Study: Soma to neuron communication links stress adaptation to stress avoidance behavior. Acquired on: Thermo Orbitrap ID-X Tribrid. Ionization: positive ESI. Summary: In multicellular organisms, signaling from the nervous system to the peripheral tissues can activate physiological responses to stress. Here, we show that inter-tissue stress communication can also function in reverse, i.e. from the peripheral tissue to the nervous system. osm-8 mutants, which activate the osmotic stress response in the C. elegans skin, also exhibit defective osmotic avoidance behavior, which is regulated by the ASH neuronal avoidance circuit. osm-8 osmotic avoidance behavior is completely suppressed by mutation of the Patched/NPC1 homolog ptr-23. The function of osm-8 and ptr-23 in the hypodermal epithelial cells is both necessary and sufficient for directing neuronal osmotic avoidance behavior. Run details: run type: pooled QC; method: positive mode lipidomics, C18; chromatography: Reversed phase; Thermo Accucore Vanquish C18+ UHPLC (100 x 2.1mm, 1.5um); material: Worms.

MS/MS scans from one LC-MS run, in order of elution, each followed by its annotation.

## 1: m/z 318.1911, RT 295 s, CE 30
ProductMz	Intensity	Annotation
95.085	488	C7H11+
97.065	999	C6H9O+
99.044	965	C5H7O2+
101.059	502	C5H9O2+
112.150	436
113.059	494	C6H9O2+
115.075	836	C6H11O2+
139.865	407
157.086	833	C8H13O3+
299.169	510
302.917	416
What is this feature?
Tentative composition C15H28NO6+. Estimated probability 0.87.

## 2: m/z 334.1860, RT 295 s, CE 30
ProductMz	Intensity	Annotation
75.989	217
97.064	999	C6H9O+
99.044	305	C5H7O2+
101.059	237	C5H9O2+
113.060	466	C6H9O2+
115.076	255	C6H11O2+
123.080	334	C8H11O+
165.092	257
290.873	231
Best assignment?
Composition C15H28NO7+; not identified further. Estimated probability 0.97.

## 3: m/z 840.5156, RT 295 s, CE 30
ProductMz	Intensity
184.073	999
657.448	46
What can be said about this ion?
Composition C46H76NNaO9P+; not identified further. Likely class: Glycerophospholipids. Another ion of the same compound would help confirm this. Estimated probability 0.93.

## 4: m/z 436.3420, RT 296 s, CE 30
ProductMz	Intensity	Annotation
57.070	96	C4H9+
71.085	165	C5H11+
149.023	999	C8H5O3+
167.034	231	C8H7O4+
Which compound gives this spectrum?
C26H46NO4+; most likely C26H42O4 as [M+NH4]+. No structure assigned. Likely class: Benzene and substituted derivatives. Estimated probability 0.97.

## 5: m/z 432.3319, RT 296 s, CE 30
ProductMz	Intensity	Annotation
59.060	317
74.097	186
88.112	891
99.043	193	C5H7O2+
104.858	165
109.101	160	C8H13+
116.072	167
159.065	999	C7H11O4+
355.284	535	C21H39O4+ (C2H7NO2 lost)
Best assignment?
Composition C23H46NO6+; not identified further. Estimated probability 0.98.

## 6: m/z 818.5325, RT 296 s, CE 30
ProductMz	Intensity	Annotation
184.073	999	C5H15NO4P+
What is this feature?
Lipid PC 38:8;O (C46H76NO9P, [M+H]+); chains and positions are not fixed. Estimated probability 0.94.

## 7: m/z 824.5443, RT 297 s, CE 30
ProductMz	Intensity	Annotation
102.091	93	C5H12NO+
184.073	999	C5H15NO4P+
What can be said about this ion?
Composition C45H79NO10P+; not identified further. Estimated probability 1.00.

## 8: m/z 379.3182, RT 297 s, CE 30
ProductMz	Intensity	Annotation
97.065	999	C6H9O+
99.043	701	C5H7O2+
109.102	715	C8H13+
214.112	583
276.948	736
290.711	649
Identity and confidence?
C22H44NaO3+; most likely C22H44O3 as [M+Na]+. No structure assigned. Another ion of the same compound would help confirm this. Estimated probability 0.91.

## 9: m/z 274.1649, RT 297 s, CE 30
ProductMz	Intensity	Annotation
55.896	427
111.080	416	C7H11O+
113.059	461	C6H9O2+
193.124	514
211.133	542	C12H19O3+ (CH5NO2 lost)
221.116	999	C13H17O3+ (2 H2O + NH3 lost)
239.127	988	C13H19O4+ (H2O + NH3 lost)
240.885	473
Best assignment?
C13H24NO5+; most likely C13H20O5 as [M+NH4]+. No structure assigned. Estimated probability 0.95.

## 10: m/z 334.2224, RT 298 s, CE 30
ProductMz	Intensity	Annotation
57.033	311	C3H5O+
97.065	999	C6H9O+
101.060	732	C5H9O2+
113.060	886	C6H9O2+
131.071	386	C6H11O3+
132.847	285
230.858	262
290.336	263
Annotation?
Composition C16H32NO6+; not identified further. Estimated probability 0.95.

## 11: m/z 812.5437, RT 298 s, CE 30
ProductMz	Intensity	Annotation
86.096	51	C5H12N+
184.073	999	C5H15NO4P+
What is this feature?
Composition C44H79NO10P+; not identified further. Likely class: Glycerophospholipids. Estimated probability 0.97.

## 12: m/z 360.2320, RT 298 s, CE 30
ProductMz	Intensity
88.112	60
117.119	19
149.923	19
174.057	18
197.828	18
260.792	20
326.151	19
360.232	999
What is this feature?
Not annotated.

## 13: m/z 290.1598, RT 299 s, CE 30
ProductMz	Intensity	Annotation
68.923	290
101.060	256	C5H9O2+
127.076	400	C7H11O2+
169.086	999	C9H13O3+
227.128	307	C12H19O4+ (CH5NO2 lost)
Which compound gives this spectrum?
Composition C13H24NO6+; not identified further. Estimated probability 0.91.
Structure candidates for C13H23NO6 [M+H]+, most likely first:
- diethyl 2-[(2S)-4-methyl-1-nitropentan-2-yl]propanedioate, CCOC(=O)C(C(=O)OCC)C(CC(C)C)C[N+](=O)[O-] 18%
- none of these 82%

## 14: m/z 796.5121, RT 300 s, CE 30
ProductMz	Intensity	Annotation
86.096	43	C5H12N+
184.073	999	C5H15NO4P+
Which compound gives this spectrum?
Composition C43H75NO10P+; not identified further. Likely class: Glycerophospholipids. Estimated probability 0.98.
Structure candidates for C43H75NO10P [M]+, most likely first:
- CCCc1cc(C)c(CCCCCCCCC(=O)OCC(COP(=O)(O)OCC[N+](C)(C)C)OC(=O)CCCCCCCCc2oc(CCC)c(C)c2C)o1 (in silico) 6%
- CCCc1cc(C)c(CCCCCCCCC(=O)OC(COC(=O)CCCCCCCCc2oc(CCC)c(C)c2C)COP(=O)(O)OCC[N+](C)(C)C)o1 (in silico) 5%
- none of these 89%

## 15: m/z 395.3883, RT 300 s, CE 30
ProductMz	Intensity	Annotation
57.070	416	C4H9+
61.917	383
69.070	618	C5H9+
83.086	588	C6H11+
97.101	615	C7H13+
109.101	999	C8H13+
111.116	464	C8H15+
123.116	482	C9H15+
125.133	402	C9H17+
157.182	386
193.778	380
270.968	385
Annotation?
Composition C26H51O2+; not identified further. Estimated probability 0.98.

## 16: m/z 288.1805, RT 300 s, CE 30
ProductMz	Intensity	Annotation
68.054	161
88.076	583	C4H10NO+
106.086	999	C4H12NO2+
117.120	169
Annotation?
Composition C14H26NO5+; not identified further. Estimated probability 0.92.

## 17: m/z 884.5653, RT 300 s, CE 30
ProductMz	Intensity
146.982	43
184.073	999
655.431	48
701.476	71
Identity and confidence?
Unassigned.

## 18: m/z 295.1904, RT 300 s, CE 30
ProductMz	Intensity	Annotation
57.033	737	C3H5O+
69.070	395	C5H9+
81.070	702	C6H9+
83.085	365	C6H11+
95.085	850	C7H11+
97.101	820	C7H13+
109.101	999	C8H13+
123.081	429	C8H11O+
123.117	555	C9H15+
Identity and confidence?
Composition C17H27O4+; not identified further. Estimated probability 0.97.
Structure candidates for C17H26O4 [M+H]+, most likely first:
- C=C1OC(O)=C(C(=O)CCCCCCCCCCC)C1=O 13%
- Nordihydrocapsiate, COc1cc(COC(=O)CCCCCC(C)C)ccc1O 5%
- 9,10,17-trihydroxyheptadeca-4,6-diyn-3-one, CCC(=O)C#CC#CCC(O)C(O)CCCCCCCO 3%
- none of these 79%

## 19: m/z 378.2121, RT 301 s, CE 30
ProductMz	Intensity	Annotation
55.054	269	C4H7+
57.033	491	C3H5O+
59.049	260	C3H7O+
59.060	254
60.081	136
69.070	140	C5H9+
71.049	269	C4H7O+
73.065	210	C4H9O+
74.096	351
83.049	155	C5H7O+
85.065	308	C5H9O+
87.044	246	C4H7O2+
88.112	352
95.049	133	C6H7O+
95.085	248	C7H11+
97.065	959	C6H9O+
99.044	999	C5H7O2+
101.059	483	C5H9O2+
109.064	153	C7H9O+
109.101	137	C8H13+
111.080	297	C7H11O+
113.059	480	C6H9O2+
115.075	470	C6H11O2+
123.080	392	C8H11O+
125.060	133	C7H9O2+
131.070	269	C6H11O3+
141.091	251	C8H13O2+
142.099	192
What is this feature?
Composition C17H32NO8+; not identified further. Estimated probability 0.91.

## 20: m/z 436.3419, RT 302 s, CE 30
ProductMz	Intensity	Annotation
57.070	104	C4H9+
71.085	165	C5H11+
149.023	999	C8H5O3+
167.034	240	C8H7O4+
Best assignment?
C26H46NO4+; most likely C26H42O4 as [M+NH4]+. No structure assigned. Likely class: Benzene and substituted derivatives. Estimated probability 0.97.

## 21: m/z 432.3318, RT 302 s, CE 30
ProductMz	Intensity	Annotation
74.096	215
88.112	748
97.065	220	C6H9O+
159.065	999	C7H11O4+
271.940	183
355.284	595	C21H39O4+ (C2H7NO2 lost)
Best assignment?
Composition C23H46NO6+; not identified further. Estimated probability 0.98.

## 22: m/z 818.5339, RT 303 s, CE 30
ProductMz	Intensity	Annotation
184.073	999	C5H15NO4P+
185.076	55
Best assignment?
Lipid PC 38:8;O (C46H76NO9P, [M+H]+); chains and positions are not fixed. Estimated probability 0.94.
